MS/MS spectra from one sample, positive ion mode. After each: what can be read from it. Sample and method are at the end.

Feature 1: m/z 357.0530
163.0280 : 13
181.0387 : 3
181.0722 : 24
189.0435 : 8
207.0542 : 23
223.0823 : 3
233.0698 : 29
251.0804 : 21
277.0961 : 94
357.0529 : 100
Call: Unknown. RT 1.9 min.

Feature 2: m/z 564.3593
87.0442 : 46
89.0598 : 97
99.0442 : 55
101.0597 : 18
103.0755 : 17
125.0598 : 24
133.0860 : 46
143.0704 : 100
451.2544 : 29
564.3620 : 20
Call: C24H54NO13+; most likely C24H50O13 as [M+NH4]+. No structure assigned. RT 5.9 min.
Possible structures for C24H50O13 [M+NH4]+ (probability): dodecaethylene glycol, OCCOCCOCCOCCOCCOCCOCCOCCOCCOCCOCCOCCO 0.20 | none of these 0.80
Fragment ions: 87.0442 = C4H7O2+ | 89.0598 = C4H9O2+ | 99.0442 = C5H7O2+ | 101.0597 = C5H9O2+ | 103.0755 = C5H11O2+ | 125.0598 = C7H9O2+ | 143.0704 = C7H11O3+ | 451.2544 = C21H39O10+ | 564.3620 = C24H54NO13+ (precursor)

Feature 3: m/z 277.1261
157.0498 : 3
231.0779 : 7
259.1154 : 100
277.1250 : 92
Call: Ion formula C10H22NaO7+; adduct and structure open. This ion alone may not settle the call. RT 2.1 min.
Fragment ions: 259.1154 = C10H20NaO6+ | 277.1250 = C10H22NaO7+ (precursor)

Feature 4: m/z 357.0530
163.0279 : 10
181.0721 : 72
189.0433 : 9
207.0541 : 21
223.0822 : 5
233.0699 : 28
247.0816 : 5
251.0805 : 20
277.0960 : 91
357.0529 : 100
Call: No confident match or formula. RT 2.0 min.

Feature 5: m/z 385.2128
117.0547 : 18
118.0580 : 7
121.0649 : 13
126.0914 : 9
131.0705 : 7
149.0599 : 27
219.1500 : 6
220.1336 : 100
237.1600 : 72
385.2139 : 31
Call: Ion formula C22H29N2O4+; adduct and structure open. RT 5.8 min.
Fragment ions: 117.0547 = C5H9O3+ | 121.0649 = C8H9O+ | 126.0914 = C7H12NO+ | 131.0705 = C6H11O3+ | 149.0599 = C9H9O2+ | 219.1500 = C13H19N2O+ | 220.1336 = C13H18NO2+ | 237.1600 = C13H21N2O2+ | 385.2139 = C22H29N2O4+ (precursor)

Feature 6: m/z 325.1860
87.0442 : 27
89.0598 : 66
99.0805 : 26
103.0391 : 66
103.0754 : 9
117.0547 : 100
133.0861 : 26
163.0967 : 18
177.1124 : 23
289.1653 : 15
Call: C14H29O8+; most likely C14H28O8 as [M+H]+. No structure assigned. RT 4.0 min.
Fragment ions: 87.0442 = C4H7O2+ | 89.0598 = C4H9O2+ | 99.0805 = C6H11O+ | 103.0391 = C4H7O3+ | 103.0754 = C5H11O2+ | 117.0547 = C5H9O3+ | 163.0967 = C7H15O4+ | 177.1124 = C8H17O4+ | 289.1653 = C14H25O6+

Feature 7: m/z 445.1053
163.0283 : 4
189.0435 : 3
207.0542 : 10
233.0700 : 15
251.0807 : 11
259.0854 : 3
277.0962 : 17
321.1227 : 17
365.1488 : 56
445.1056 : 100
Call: Unknown. RT 2.8 min.

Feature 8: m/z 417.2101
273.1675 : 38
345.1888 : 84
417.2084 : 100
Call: C18H34NaO9+; most likely C18H34O9 as [M+Na]+. No structure assigned. RT 6.8 min.
Possible structures for C18H34O9 [M+Na]+ (probability): O=C(O)CCOCCCOCCCOCCCOCCCOCCC(=O)O (in silico) 0.15 | C=CCOCCOCCOCCOCCOCCOCCOCCC(=O)O 0.08 | none of these 0.77
Fragment ions: 273.1675 = C12H26NaO5+ | 345.1888 = C15H30NaO7+ | 417.2084 = C18H34NaO9+ (precursor)

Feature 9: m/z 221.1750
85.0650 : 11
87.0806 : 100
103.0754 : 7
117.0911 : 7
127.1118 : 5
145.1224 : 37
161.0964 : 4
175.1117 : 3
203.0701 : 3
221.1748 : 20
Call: C11H25O4+; most likely C11H24O4 as [M+H]+. No structure assigned. RT 5.2 min.
Fragment ions: 85.0650 = C5H9O+ | 87.0806 = C5H11O+ | 103.0754 = C5H11O2+ | 117.0911 = C6H13O2+ | 127.1118 = C8H15O+ | 145.1224 = C8H17O2+ | 221.1748 = C11H25O4+ (precursor)

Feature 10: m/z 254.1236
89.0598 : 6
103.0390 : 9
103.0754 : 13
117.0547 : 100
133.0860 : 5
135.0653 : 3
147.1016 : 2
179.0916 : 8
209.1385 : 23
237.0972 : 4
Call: C9H20NO7+; most likely C9H16O7 as [M+NH4]+. No structure assigned. RT 2.8 min.
Fragment ions: 89.0598 = C4H9O2+ | 103.0390 = C4H7O3+ | 103.0754 = C5H11O2+ | 117.0547 = C5H9O3+ | 179.0916 = C7H15O5+

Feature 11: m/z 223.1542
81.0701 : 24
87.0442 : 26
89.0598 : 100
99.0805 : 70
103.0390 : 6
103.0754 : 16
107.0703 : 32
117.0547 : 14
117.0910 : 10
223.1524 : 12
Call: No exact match. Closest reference: 2,2'-(Oxydimethanediyl)bis(2-ethylpropane-1,3-diol), CCC(CO)(CO)COCC(CC)(CO)CO ([M+H]+ 251.1853), shifted by -28.0313 (-C2H4). So [M+H]+ of C10H22O5. The formula is firmer than the structure. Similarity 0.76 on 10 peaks. RT 3.0 min.
Fragment ions: 81.0701 = C6H9+ | 87.0442 = C4H7O2+ | 89.0598 = C4H9O2+ | 99.0805 = C6H11O+ | 103.0754 = C5H11O2+ | 107.0703 = C4H11O3+ | 117.0910 = C6H13O2+ | 223.1524 = C10H23O5+ (precursor)

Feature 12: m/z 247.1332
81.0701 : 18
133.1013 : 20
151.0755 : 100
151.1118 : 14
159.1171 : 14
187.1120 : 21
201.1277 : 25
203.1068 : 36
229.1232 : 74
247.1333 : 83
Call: Ion formula C15H19O3+; adduct and structure open. RT 7.4 min.
Fragment ions: 81.0701 = C6H9+ | 151.0755 = C9H11O2+ | 151.1118 = C10H15O+ | 159.1171 = C12H15+ | 187.1120 = C13H15O+ | 201.1277 = C14H17O+ | 203.1068 = C13H15O2+ | 229.1232 = C15H17O2+ | 247.1333 = C15H19O3+ (precursor)

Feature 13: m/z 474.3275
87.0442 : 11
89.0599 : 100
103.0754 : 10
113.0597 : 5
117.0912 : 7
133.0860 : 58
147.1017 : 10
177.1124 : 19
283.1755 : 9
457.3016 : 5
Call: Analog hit: undecaethylene glycol | OCCOCCOCCOCCOCCOCCOCCOCCOCCOCCOCCO | [M+NH4]+ | delta -46.0055 | -CH2O2. That gives C21H44O10 ([M+NH4]+). The scaffold is a hypothesis. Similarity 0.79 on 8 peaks. RT 5.1 min.
Fragment ions: 87.0442 = C4H7O2+ | 89.0599 = C4H9O2+ | 177.1124 = C8H17O4+ | 457.3016 = C21H45O10+

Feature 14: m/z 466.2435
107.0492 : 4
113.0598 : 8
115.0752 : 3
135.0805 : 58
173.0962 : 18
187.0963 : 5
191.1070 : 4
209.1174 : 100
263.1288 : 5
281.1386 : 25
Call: C24H36NO8+; most likely C24H32O8 as [M+NH4]+. No structure assigned. RT 7.3 min.
Fragment ions: 113.0598 = C6H9O2+ | 135.0805 = C9H11O+ | 173.0962 = C12H13O+ | 187.0963 = C9H15O4+ | 209.1174 = C12H17O3+ | 263.1288 = C15H19O4+ | 281.1386 = C15H21O5+

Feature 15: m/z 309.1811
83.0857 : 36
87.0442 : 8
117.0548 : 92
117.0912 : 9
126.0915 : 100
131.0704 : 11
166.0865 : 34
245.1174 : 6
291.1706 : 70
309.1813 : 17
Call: Ion formula C16H25N2O4+; adduct and structure open. RT 5.0 min.
Fragment ions: 83.0857 = C6H11+ | 87.0442 = C4H7O2+ | 117.0548 = C5H9O3+ | 117.0912 = C6H13O2+ | 126.0915 = C7H12NO+ | 131.0704 = C6H11O3+ | 166.0865 = C9H12NO2+ | 245.1174 = C15H17O3+ | 291.1706 = C16H23N2O3+ | 309.1813 = C16H25N2O4+ (precursor)

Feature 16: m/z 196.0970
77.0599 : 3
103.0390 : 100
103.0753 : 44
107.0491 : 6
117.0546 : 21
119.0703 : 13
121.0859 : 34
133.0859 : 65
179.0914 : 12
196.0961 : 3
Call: Ion formula C10H14NO3+; adduct and structure open. RT 2.1 min.
Fragment ions: 103.0390 = C4H7O3+ | 103.0753 = C5H11O2+ | 107.0491 = C7H7O+ | 117.0546 = C5H9O3+ | 119.0703 = C5H11O3+ | 196.0961 = C10H14NO3+ (precursor)

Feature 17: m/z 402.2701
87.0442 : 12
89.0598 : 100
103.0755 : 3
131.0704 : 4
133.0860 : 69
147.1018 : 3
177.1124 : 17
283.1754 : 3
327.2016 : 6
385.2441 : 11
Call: C17H40NO9+; most likely C17H36O9 as [M+NH4]+. No structure assigned. RT 4.0 min.
Possible structures for C17H36O9 [M+NH4]+ (probability): COCCOCCOCCOCCOCCOCCOCCOCCO 0.23 | OCCOCCOCCOCCCOCCOCCOCCOCCO (in silico) 0.06 | OCCOCCOCCCOCCOCCOCCOCCOCCO (in silico) 0.03 | none of these 0.68
Fragment ions: 87.0442 = C4H7O2+ | 89.0598 = C4H9O2+ | 131.0704 = C6H11O3+ | 177.1124 = C8H17O4+ | 327.2016 = C14H31O8+ | 385.2441 = C17H37O9+

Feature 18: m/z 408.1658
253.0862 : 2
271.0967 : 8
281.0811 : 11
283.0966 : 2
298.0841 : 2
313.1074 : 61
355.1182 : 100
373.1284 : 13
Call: C20H26NO8+; most likely C20H22O8 as [M+NH4]+. No structure assigned. RT 5.9 min.
Possible structures for C20H22O8 [M+NH4]+ (probability): COc1cc(CCC(=O)O)cc(-c2cc(CCC(=O)O)cc(OC)c2O)c1O 0.19 | none of these 0.81
Fragment ions: 271.0967 = C16H15O4+ | 281.0811 = C17H13O4+ | 313.1074 = C18H17O5+ | 355.1182 = C20H19O6+ | 373.1284 = C20H21O7+

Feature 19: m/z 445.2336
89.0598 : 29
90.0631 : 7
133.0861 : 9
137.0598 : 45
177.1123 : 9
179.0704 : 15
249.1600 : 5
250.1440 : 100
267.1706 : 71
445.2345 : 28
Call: C24H33N2O6+; most likely C24H32N2O6 as [M+H]+. No structure assigned. RT 5.5 min.
Possible structures for C24H32N2O6 [M+H]+ (probability): JBIR-94, COc1cc(CCC(=O)NCCCCNC(=O)CCc2ccc(O)c(OC)c2)ccc1O 0.50 | COc1ccc(CCC(=O)NCCCCNC(=O)CCc2ccc(OC)c(O)c2)cc1O (in silico) 0.05 | none of these 0.45
Fragment ions: 137.0598 = C8H9O2+ | 179.0704 = C10H11O3+ | 249.1600 = C14H21N2O2+ | 250.1440 = C14H20NO3+ | 267.1706 = C14H23N2O3+ | 445.2345 = C24H33N2O6+ (precursor)

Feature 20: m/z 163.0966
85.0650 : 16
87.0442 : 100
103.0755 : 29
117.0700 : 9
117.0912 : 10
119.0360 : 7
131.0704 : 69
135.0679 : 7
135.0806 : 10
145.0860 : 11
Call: C7H15O4+; most likely C7H14O4 as [M+H]+. No structure assigned. RT 3.1 min.
Fragment ions: 85.0650 = C5H9O+ | 87.0442 = C4H7O2+ | 103.0755 = C5H11O2+ | 117.0912 = C6H13O2+ | 131.0704 = C6H11O3+ | 145.0860 = C7H13O3+

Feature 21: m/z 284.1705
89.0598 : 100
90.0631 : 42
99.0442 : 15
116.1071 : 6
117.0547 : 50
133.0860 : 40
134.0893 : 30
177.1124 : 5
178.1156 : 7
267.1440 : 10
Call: C11H26NO7+; most likely C11H22O7 as [M+NH4]+. No structure assigned. RT 2.8 min.
Fragment ions: 89.0598 = C4H9O2+ | 99.0442 = C5H7O2+ | 117.0547 = C5H9O3+ | 177.1124 = C8H17O4+ | 267.1440 = C11H23O7+

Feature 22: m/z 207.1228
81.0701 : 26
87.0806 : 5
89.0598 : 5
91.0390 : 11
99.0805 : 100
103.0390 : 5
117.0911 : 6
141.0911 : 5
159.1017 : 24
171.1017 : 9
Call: C9H19O5+; most likely C9H18O5 as [M+H]+. No structure assigned. RT 3.0 min.
Fragment ions: 81.0701 = C6H9+ | 87.0806 = C5H11O+ | 89.0598 = C4H9O2+ | 91.0390 = C3H7O3+ | 99.0805 = C6H11O+ | 103.0390 = C4H7O3+ | 117.0911 = C6H13O2+ | 141.0911 = C8H13O2+ | 159.1017 = C8H15O3+ | 171.1017 = C9H15O3+

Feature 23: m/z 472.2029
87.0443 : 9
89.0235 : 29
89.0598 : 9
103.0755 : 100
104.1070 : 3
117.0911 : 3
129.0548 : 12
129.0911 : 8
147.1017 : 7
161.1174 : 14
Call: Best ion formula, uncertain: C18H34NO13+. RT 6.9 min.
Fragment ions: 87.0443 = C4H7O2+ | 89.0235 = C3H5O3+ | 89.0598 = C4H9O2+ | 103.0755 = C5H11O2+ | 129.0548 = C6H9O3+ | 129.0911 = C7H13O2+ | 147.1017 = C7H15O3+ | 161.1174 = C8H17O3+

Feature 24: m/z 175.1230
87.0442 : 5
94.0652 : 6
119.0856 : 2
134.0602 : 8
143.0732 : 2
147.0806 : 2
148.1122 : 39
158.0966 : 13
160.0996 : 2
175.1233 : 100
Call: Ion formula C11H15N2+; adduct and structure open. May be an in-source fragment. RT 3.7 min.
Fragment ions: 94.0652 = C6H8N+ | 119.0856 = C9H11+ | 148.1122 = C10H14N+ | 158.0966 = C11H12N+ | 175.1233 = C11H15N2+ (precursor)

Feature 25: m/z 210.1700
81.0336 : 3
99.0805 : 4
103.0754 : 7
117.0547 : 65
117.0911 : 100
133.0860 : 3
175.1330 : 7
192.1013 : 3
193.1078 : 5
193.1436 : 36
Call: C9H24NO4+; most likely C9H20O4 as [M+NH4]+. No structure assigned. RT 3.4 min.
Fragment ions: 99.0805 = C6H11O+ | 103.0754 = C5H11O2+ | 117.0911 = C6H13O2+ | 175.1330 = C9H19O3+ | 193.1436 = C9H21O4+

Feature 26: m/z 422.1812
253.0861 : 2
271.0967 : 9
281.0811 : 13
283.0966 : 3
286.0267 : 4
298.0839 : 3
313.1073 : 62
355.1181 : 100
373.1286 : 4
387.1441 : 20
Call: C21H28NO8+; most likely C21H24O8 as [M+NH4]+. No structure assigned. RT 7.2 min.
Fragment ions: 271.0967 = C16H15O4+ | 313.1073 = C18H17O5+ | 355.1181 = C20H19O6+ | 387.1441 = C21H23O7+

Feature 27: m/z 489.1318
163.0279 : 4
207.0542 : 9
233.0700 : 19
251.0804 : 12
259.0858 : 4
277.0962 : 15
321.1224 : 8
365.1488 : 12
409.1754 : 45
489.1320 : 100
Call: Unknown. RT 3.2 min.

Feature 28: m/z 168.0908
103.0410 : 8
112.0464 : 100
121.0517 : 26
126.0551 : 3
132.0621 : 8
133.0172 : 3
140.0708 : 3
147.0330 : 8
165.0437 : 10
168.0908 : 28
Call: Unknown. RT 3.1 min.

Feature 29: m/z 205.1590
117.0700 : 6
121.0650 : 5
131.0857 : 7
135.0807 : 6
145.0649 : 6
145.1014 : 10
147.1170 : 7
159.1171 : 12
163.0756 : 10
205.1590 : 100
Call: Ion formula C14H21O+; adduct and structure open. RT 6.1 min.
Fragment ions: 117.0700 = C9H9+ | 121.0650 = C8H9O+ | 131.0857 = C10H11+ | 135.0807 = C9H11O+ | 145.1014 = C11H13+ | 147.1170 = C11H15+ | 159.1171 = C12H15+ | 205.1590 = C14H21O+ (precursor)

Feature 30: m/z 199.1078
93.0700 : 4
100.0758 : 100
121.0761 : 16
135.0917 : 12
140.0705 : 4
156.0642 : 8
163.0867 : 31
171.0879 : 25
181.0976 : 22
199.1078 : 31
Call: C9H15N2O3+; most likely C9H14N2O3 as [M+H]+. No structure assigned. RT 1.4 min.
Possible structures for C9H14N2O3 [M+H]+ (probability): 2-Methyl-3-(2',3',4'-trihydroxybutyl)pyrazine, Cc1nccnc1CC(O)C(O)CO 0.09 | 4-(6-methylpyrazin-2-yl)butane-1,2,3-triol, Cc1cncc(CC(O)C(O)CO)n1 0.08 | none of these 0.83
Fragment ions: 100.0758 = C5H10NO+ | 121.0761 = C7H9N2+ | 135.0917 = C8H11N2+ | 163.0867 = C9H11N2O+ | 181.0976 = C9H13N2O2+ | 199.1078 = C9H15N2O3+ (precursor)

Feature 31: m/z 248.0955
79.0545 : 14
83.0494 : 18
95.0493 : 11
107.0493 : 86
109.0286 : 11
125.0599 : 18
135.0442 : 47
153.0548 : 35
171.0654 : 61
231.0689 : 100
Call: Best ion formula, uncertain: C10H18NO4S+. RT 2.4 min.
Fragment ions: 79.0545 = C6H7+ | 83.0494 = C5H7O+ | 95.0493 = C6H7O+ | 107.0493 = C7H7O+ | 109.0286 = C6H5O2+ | 125.0599 = C7H9O2+ | 135.0442 = C8H7O2+ | 153.0548 = C8H9O3+ | 171.0654 = C8H11O4+ | 231.0689 = C10H15O4S+

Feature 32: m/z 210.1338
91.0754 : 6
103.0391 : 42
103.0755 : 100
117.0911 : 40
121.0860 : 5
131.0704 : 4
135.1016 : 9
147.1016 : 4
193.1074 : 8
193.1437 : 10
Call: C8H20NO5+; most likely C8H16O5 as [M+NH4]+. No structure assigned. RT 3.2 min.
Fragment ions: 91.0754 = C4H11O2+ | 103.0391 = C4H7O3+ | 103.0755 = C5H11O2+ | 117.0911 = C6H13O2+ | 121.0860 = C5H13O3+ | 131.0704 = C6H11O3+ | 135.1016 = C6H15O3+ | 147.1016 = C7H15O3+ | 193.1074 = C8H17O5+

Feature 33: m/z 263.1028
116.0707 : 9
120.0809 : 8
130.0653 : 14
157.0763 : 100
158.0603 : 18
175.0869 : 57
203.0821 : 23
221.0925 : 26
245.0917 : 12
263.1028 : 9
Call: C13H15N2O4+; most likely C13H14N2O4 as [M+H]+. No structure assigned. Class: Indoles and derivatives. RT 3.6 min.
Possible structures for C13H14N2O4 [M+H]+ (probability): CC(=O)N1C(C(=O)O)CC2(O)c3ccccc3NC12 0.40 | 2-acetamido-3-(2-oxo-1,3-dihydroindol-3-yl)propanoic acid, CC(=O)NC(CC1C(=O)Nc2ccccc21)C(=O)O 0.16 | none of these 0.44
Fragment ions: 116.0707 = C5H10NO2+ | 120.0809 = C8H10N+ | 130.0653 = C9H8N+ | 157.0763 = C10H9N2+ | 158.0603 = C10H8NO+ | 175.0869 = C10H11N2O+ | 203.0821 = C11H11N2O2+ | 221.0925 = C11H13N2O3+ | 245.0917 = C13H13N2O3+ | 263.1028 = C13H15N2O4+ (precursor)

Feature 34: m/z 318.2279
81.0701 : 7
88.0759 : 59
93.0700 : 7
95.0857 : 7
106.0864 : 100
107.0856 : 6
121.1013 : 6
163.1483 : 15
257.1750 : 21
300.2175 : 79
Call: C16H32NO5+; most likely C16H31NO5 as [M+H]+. No structure assigned. RT 6.3 min.
Possible structures for C16H31NO5 [M+H]+ (probability): O=C(O)CCCCCCCCCCC(=O)OCCNCCO (in silico) 0.20 | none of these 0.80
Fragment ions: 81.0701 = C6H9+ | 88.0759 = C4H10NO+ | 93.0700 = C7H9+ | 95.0857 = C7H11+ | 106.0864 = C4H12NO2+ | 107.0856 = C8H11+ | 121.1013 = C9H13+ | 163.1483 = C12H19+ | 257.1750 = C14H25O4+ | 300.2175 = C16H30NO4+

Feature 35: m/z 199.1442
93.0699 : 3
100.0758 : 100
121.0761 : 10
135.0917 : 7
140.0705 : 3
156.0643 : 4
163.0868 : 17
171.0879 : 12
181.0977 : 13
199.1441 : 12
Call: Ion formula C10H19N2O2+; adduct and structure open. RT 1.4 min.
Fragment ions: 100.0758 = C5H10NO+ | 121.0761 = C7H9N2+ | 135.0917 = C8H11N2+ | 199.1441 = C10H19N2O2+ (precursor)

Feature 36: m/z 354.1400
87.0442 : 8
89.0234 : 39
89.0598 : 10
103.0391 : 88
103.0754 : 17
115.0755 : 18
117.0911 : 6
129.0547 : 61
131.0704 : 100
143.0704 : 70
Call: Precursor ion composition C13H24NO10+; no structure assigned. RT 6.0 min.
Fragment ions: 87.0442 = C4H7O2+ | 89.0234 = C3H5O3+ | 89.0598 = C4H9O2+ | 103.0391 = C4H7O3+ | 103.0754 = C5H11O2+ | 115.0755 = C6H11O2+ | 117.0911 = C6H13O2+ | 129.0547 = C6H9O3+ | 131.0704 = C6H11O3+ | 143.0704 = C7H11O3+

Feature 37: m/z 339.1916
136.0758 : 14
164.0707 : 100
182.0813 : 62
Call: Best formula C17H26N2O5 as [M+H]+; not identified further. RT 5.5 min.
Fragment ions: 136.0758 = C8H10NO+ | 164.0707 = C9H10NO2+ | 182.0813 = C9H12NO3+

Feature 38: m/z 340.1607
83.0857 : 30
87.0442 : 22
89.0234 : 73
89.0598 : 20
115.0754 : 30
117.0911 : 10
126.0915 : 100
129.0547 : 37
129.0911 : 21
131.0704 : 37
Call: Best ion formula, uncertain: C13H26NO9+. RT 5.8 min.
Fragment ions: 83.0857 = C6H11+ | 87.0442 = C4H7O2+ | 89.0234 = C3H5O3+ | 89.0598 = C4H9O2+ | 115.0754 = C6H11O2+ | 117.0911 = C6H13O2+ | 129.0547 = C6H9O3+ | 129.0911 = C7H13O2+ | 131.0704 = C6H11O3+

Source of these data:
Source given for the study: environmental samples
Instrument: Q Exactive
Study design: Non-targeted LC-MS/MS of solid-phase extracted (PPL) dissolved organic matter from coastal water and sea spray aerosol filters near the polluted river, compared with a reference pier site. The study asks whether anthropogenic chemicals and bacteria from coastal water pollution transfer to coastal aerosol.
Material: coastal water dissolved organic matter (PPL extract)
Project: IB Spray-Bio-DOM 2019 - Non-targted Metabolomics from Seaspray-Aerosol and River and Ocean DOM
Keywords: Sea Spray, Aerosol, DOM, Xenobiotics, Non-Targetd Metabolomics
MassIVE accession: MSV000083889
